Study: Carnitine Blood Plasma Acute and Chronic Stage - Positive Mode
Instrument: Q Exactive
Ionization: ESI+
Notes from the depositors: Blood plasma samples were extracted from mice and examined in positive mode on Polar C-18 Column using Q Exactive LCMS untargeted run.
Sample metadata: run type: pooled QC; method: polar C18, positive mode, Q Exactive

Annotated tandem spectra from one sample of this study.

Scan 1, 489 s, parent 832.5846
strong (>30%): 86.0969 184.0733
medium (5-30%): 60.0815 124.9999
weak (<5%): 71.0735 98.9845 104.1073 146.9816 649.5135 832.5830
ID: Lipid PC 40:7 (C48H82NO8P, [M+H]+); chains and positions are not fixed.
Peak formulas, by exact mass: m/z 832.5830 C48H83NO8P+ precursor; m/z 184.0733 C5H15NO4P+; m/z 124.9999 C2H6O4P+; m/z 86.0969 C5H12N+; m/z 60.0815 C3H10N+

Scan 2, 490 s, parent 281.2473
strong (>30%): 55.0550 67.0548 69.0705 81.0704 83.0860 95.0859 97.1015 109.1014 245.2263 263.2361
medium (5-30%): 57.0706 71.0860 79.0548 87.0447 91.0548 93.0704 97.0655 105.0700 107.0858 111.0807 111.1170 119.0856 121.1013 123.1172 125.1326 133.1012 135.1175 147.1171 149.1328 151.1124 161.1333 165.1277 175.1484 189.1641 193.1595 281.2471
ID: Ion formula C18H33O2+; adduct and structure open. Class: Fatty Acyls.
Peak formulas, by exact mass: m/z 281.2471 C18H33O2+ precursor; m/z 245.2263 C18H29+; m/z 193.1595 C13H21O+; m/z 165.1277 C11H17O+; m/z 151.1124 C10H15O+; m/z 149.1328 C11H17+; m/z 147.1171 C11H15+; m/z 135.1175 C10H15+; m/z 133.1012 C10H13+; m/z 125.1326 C9H17+; m/z 123.1172 C9H15+; m/z 121.1013 C9H13+; m/z 119.0856 C9H11+; m/z 111.1170 C8H15+; m/z 111.0807 C7H11O+; m/z 109.1014 C8H13+; m/z 107.0858 C8H11+; m/z 105.0700 C8H9+; m/z 97.1015 C7H13+; m/z 97.0655 C6H9O+; m/z 95.0859 C7H11+; m/z 93.0704 C7H9+; m/z 91.0548 C7H7+; m/z 87.0447 C4H7O2+; m/z 83.0860 C6H11+; m/z 81.0704 C6H9+; m/z 79.0548 C6H7+; m/z 71.0860 C5H11+; m/z 69.0705 C5H9+; m/z 67.0548 C5H7+; m/z 57.0706 C4H9+; m/z 55.0550 C4H7+

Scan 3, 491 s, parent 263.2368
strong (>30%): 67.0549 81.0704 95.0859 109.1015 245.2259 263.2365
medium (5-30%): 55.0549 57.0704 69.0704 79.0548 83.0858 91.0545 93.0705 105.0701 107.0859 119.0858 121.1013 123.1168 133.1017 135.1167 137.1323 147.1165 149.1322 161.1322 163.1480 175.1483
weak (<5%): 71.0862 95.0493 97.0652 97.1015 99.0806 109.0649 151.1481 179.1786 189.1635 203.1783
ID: Ion formula C18H31O+; adduct and structure open.
Peak formulas, by exact mass: m/z 263.2365 C18H31O+ precursor; m/z 245.2259 C18H29+; m/z 189.1635 C14H21+; m/z 175.1483 C13H19+; m/z 163.1480 C12H19+; m/z 161.1322 C12H17+; m/z 149.1322 C11H17+; m/z 147.1165 C11H15+; m/z 137.1323 C10H17+; m/z 135.1167 C10H15+; m/z 133.1017 C10H13+; m/z 123.1168 C9H15+; m/z 121.1013 C9H13+; m/z 119.0858 C9H11+; m/z 109.1015 C8H13+; m/z 107.0859 C8H11+; m/z 105.0701 C8H9+; m/z 99.0806 C6H11O+; m/z 97.1015 C7H13+; m/z 97.0652 C6H9O+; m/z 95.0859 C7H11+; m/z 93.0705 C7H9+; m/z 91.0545 C7H7+; m/z 83.0858 C6H11+; m/z 81.0704 C6H9+; m/z 79.0548 C6H7+; m/z 69.0704 C5H9+; m/z 67.0549 C5H7+; m/z 57.0704 C4H9+; m/z 55.0549 C4H7+

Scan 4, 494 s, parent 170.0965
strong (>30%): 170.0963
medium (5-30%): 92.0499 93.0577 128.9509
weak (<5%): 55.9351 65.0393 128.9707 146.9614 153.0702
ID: Ion formula C12H12N+; adduct and structure open. Class: Benzene and substituted derivatives.
Peak formulas, by exact mass: m/z 170.0963 C12H12N+ precursor; m/z 153.0702 C12H9+; m/z 93.0577 C6H7N+•; m/z 92.0499 C6H6N+; m/z 65.0393 C5H5+

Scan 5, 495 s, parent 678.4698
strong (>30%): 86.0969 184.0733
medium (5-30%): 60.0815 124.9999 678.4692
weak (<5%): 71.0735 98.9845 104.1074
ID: Ion formula C35H69NO9P+; adduct and structure open.
Peak formulas, by exact mass: m/z 678.4692 C35H69NO9P+ precursor; m/z 184.0733 C5H15NO4P+; m/z 124.9999 C2H6O4P+; m/z 86.0969 C5H12N+; m/z 60.0815 C3H10N+

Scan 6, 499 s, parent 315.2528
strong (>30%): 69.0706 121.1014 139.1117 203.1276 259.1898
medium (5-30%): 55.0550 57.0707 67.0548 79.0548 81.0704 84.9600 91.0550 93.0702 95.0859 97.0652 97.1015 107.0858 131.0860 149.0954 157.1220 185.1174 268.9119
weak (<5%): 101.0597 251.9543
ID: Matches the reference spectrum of Dibutyl sebacate. Formula C18H34O4, ion [M+H]+, structure CCCCOC(=O)CCCCCCCCC(=O)OCCCC. No standard was run, so an isomer is possible. (Lipids and lipid-like molecules / Fatty Acyls).
Peak formulas, by exact mass: m/z 203.1276 C10H19O4+; m/z 185.1174 C10H17O3+; m/z 157.1220 C9H17O2+ (*CCCCC(=O)OCCCC); m/z 139.1117 C9H15O+; m/z 131.0860 C10H11+; m/z 121.1014 C9H13+; m/z 107.0858 C8H11+; m/z 101.0597 C5H9O2+ (*C(=O)OCCCC); m/z 97.1015 C7H13+; m/z 97.0652 C6H9O+; m/z 95.0859 C7H11+; m/z 93.0702 C7H9+; m/z 91.0550 C7H7+; m/z 81.0704 C6H9+; m/z 79.0548 C6H7+; m/z 69.0706 C5H9+; m/z 67.0548 C5H7+; m/z 57.0707 C4H9+ (*CCCC); m/z 55.0550 C4H7+

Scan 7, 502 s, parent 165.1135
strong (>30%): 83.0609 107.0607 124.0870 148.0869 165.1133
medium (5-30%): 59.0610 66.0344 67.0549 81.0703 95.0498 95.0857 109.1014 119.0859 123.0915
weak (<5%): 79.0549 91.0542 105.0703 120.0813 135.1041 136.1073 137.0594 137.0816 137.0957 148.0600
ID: Ion formula C8H13N4+; adduct and structure open.
Peak formulas, by exact mass: m/z 165.1133 C8H13N4+ precursor; m/z 148.0869 C8H10N3+; m/z 124.0870 C6H10N3+; m/z 123.0915 C7H11N2+; m/z 107.0607 C6H7N2+; m/z 83.0609 C4H7N2+; m/z 81.0703 C6H9+; m/z 67.0549 C5H7+; m/z 66.0344 C4H4N+; m/z 59.0610 C2H7N2+

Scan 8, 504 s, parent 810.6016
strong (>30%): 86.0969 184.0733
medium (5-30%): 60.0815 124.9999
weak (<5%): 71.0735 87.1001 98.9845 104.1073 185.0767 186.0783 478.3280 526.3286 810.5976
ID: phosphatidylcholine; PC 38:4; C46H84NO8P; [M+H]+. Only the total of carbons and double bonds is known.
Peak formulas, by exact mass: m/z 810.5976 C46H85NO8P+ precursor; m/z 184.0733 C5H15NO4P+; m/z 124.9999 C2H6O4P+; m/z 86.0969 C5H12N+; m/z 60.0815 C3H10N+

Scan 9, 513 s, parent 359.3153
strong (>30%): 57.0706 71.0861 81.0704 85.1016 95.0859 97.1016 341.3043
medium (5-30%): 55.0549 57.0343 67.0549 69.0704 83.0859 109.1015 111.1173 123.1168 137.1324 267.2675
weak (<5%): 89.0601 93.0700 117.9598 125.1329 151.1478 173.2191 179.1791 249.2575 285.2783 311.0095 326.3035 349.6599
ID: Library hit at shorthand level: MG 18:0 | C21H42O4 | [M+H]+. Belongs to monoacylglycerol.
Peak formulas, by exact mass: m/z 285.2783 C18H37O2+; m/z 249.2575 C18H33+; m/z 179.1791 C13H23+; m/z 151.1478 C11H19+; m/z 137.1324 C10H17+; m/z 125.1329 C9H17+; m/z 123.1168 C9H15+; m/z 111.1173 C8H15+; m/z 109.1015 C8H13+; m/z 97.1016 C7H13+; m/z 95.0859 C7H11+; m/z 85.1016 C6H13+; m/z 83.0859 C6H11+; m/z 81.0704 C6H9+; m/z 71.0861 C5H11+; m/z 69.0704 C5H9+; m/z 67.0549 C5H7+; m/z 57.0706 C4H9+; m/z 57.0343 C3H5O+; m/z 55.0549 C4H7+

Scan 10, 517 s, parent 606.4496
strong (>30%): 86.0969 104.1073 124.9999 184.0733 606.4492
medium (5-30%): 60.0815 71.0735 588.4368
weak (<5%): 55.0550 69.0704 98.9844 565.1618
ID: Lipid: LPC 24:1 (C32H64NO7P, [M+H]+). Double-bond position and branching are not determined.
Peak formulas, by exact mass: m/z 606.4492 C32H65NO7P+ precursor; m/z 184.0733 C5H15NO4P+; m/z 124.9999 C2H6O4P+; m/z 104.1073 C5H14NO+; m/z 86.0969 C5H12N+; m/z 60.0815 C3H10N+

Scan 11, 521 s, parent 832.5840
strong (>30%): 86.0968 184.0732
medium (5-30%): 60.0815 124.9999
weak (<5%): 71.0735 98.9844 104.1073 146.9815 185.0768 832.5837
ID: [M+H]+ of PC 40:7, C48H82NO8P (rule-based lipid annotation).
Peak formulas, by exact mass: m/z 832.5837 C48H83NO8P+ precursor; m/z 184.0732 C5H15NO4P+; m/z 124.9999 C2H6O4P+; m/z 86.0968 C5H12N+; m/z 60.0815 C3H10N+

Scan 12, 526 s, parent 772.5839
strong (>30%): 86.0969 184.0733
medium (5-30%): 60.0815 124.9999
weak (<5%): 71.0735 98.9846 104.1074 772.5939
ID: Ion formula C43H83NO8P+; adduct and structure open. Class: Glycerophospholipids.
Peak formulas, by exact mass: m/z 772.5939 C43H83NO8P+ precursor; m/z 184.0733 C5H15NO4P+; m/z 124.9999 C2H6O4P+; m/z 86.0969 C5H12N+; m/z 60.0815 C3H10N+

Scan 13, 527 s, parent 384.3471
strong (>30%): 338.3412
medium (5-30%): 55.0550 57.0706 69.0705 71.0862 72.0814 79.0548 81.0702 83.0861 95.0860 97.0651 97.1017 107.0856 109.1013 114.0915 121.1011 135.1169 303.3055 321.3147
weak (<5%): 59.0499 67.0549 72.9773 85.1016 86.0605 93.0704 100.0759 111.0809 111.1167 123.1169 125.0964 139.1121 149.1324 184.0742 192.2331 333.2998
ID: Ion C23H46NO3+, likely [M+H]+ of C23H45NO3; structure open. Class: Fatty Acyls.
Peak formulas, by exact mass: m/z 338.3412 C22H44NO+; m/z 321.3147 C22H41O+; m/z 303.3055 C22H39+; m/z 135.1169 C10H15+; m/z 121.1011 C9H13+; m/z 114.0915 C6H12NO+; m/z 109.1013 C8H13+; m/z 107.0856 C8H11+; m/z 97.1017 C7H13+; m/z 97.0651 C6H9O+; m/z 95.0860 C7H11+; m/z 83.0861 C6H11+; m/z 81.0702 C6H9+; m/z 79.0548 C6H7+; m/z 72.0814 C4H10N+; m/z 71.0862 C5H11+; m/z 69.0705 C5H9+; m/z 57.0706 C4H9+; m/z 55.0550 C4H7+

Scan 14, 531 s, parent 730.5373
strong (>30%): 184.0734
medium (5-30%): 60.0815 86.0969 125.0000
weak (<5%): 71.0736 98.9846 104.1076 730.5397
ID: phosphatidylcholine; PC 32:2; C40H76NO8P; [M+H]+. Sum composition; the individual chains are not resolved.
Peak formulas, by exact mass: m/z 730.5397 C40H77NO8P+ precursor; m/z 184.0734 C5H15NO4P+; m/z 125.0000 C2H6O4P+; m/z 86.0969 C5H12N+; m/z 60.0815 C3H10N+

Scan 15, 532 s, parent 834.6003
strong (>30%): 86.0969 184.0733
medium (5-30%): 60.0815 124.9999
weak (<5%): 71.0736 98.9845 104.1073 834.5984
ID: Lipid: PC 40:6 (C48H84NO8P, [M+H]+). Only the total of carbons and double bonds is known.
Peak formulas, by exact mass: m/z 834.5984 C48H85NO8P+ precursor; m/z 184.0733 C5H15NO4P+; m/z 124.9999 C2H6O4P+; m/z 86.0969 C5H12N+; m/z 60.0815 C3H10N+

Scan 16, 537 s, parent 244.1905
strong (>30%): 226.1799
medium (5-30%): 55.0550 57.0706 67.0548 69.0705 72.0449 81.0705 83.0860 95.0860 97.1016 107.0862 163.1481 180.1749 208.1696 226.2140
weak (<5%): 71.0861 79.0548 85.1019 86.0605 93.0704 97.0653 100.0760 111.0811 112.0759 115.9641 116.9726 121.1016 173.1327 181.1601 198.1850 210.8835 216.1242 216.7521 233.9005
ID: Ion C13H26NO3+, likely [M+H]+ of C13H25NO3; structure open.
Peak formulas, by exact mass: m/z 226.1799 C13H24NO2+; m/z 208.1696 C13H22NO+; m/z 180.1749 C12H22N+; m/z 163.1481 C12H19+; m/z 121.1016 C9H13+; m/z 107.0862 C8H11+; m/z 97.1016 C7H13+; m/z 97.0653 C6H9O+; m/z 95.0860 C7H11+; m/z 93.0704 C7H9+; m/z 83.0860 C6H11+; m/z 81.0705 C6H9+; m/z 72.0449 C3H6NO+; m/z 69.0705 C5H9+; m/z 67.0548 C5H7+; m/z 57.0706 C4H9+; m/z 55.0550 C4H7+
Candidates for C13H25NO3 [M+H]+, with the chance of each: CN(C)C(=O)CCCCCCCCCC(=O)O (in silico), p=9%; N-Undecanoylglycine, CCCCCCCCCCC(=O)NCC(=O)O, p=4%; 12-formamidododecanoic acid, O=CNCCCCCCCCCCCC(=O)O, p=4%; 12-(methylamino)-12-oxododecanoic acid, CNC(=O)CCCCCCCCCCC(=O)O, p=3%; not listed, p=80%

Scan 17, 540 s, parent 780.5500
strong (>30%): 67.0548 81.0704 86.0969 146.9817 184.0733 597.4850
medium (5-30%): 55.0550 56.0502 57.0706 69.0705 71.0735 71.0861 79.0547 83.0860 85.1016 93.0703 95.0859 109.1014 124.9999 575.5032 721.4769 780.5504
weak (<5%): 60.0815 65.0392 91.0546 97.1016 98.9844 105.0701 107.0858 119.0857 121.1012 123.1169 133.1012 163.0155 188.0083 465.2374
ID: Ion C42H80NNaO8P+, likely [M+Na]+ of C42H80NO8P; structure open. Class: Glycerophospholipids.
Peak formulas, by exact mass: m/z 780.5504 C42H80NNaO8P+ precursor; m/z 721.4769 C39H71NaO8P+; m/z 146.9817 C2H5NaO4P+; m/z 109.1014 C8H13+; m/z 95.0859 C7H11+; m/z 93.0703 C7H9+; m/z 91.0546 C7H7+; m/z 86.0969 C5H12N+; m/z 85.1016 C6H13+; m/z 83.0860 C6H11+; m/z 81.0704 C6H9+; m/z 79.0547 C6H7+; m/z 71.0861 C5H11+; m/z 69.0705 C5H9+; m/z 67.0548 C5H7+; m/z 57.0706 C4H9+; m/z 56.0502 C3H6N+; m/z 55.0550 C4H7+

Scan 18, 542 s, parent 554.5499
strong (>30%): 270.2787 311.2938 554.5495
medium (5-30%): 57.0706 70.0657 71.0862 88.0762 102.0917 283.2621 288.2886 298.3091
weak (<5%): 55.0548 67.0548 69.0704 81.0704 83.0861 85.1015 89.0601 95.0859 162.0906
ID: Ion formula C35H72NO3+; adduct and structure open.
Peak formulas, by exact mass: m/z 554.5495 C35H72NO3+ precursor; m/z 311.2938 C20H39O2+; m/z 270.2787 C17H36NO+; m/z 95.0859 C7H11+; m/z 85.1015 C6H13+; m/z 71.0862 C5H11+; m/z 69.0704 C5H9+; m/z 67.0548 C5H7+; m/z 57.0706 C4H9+; m/z 55.0548 C4H7+
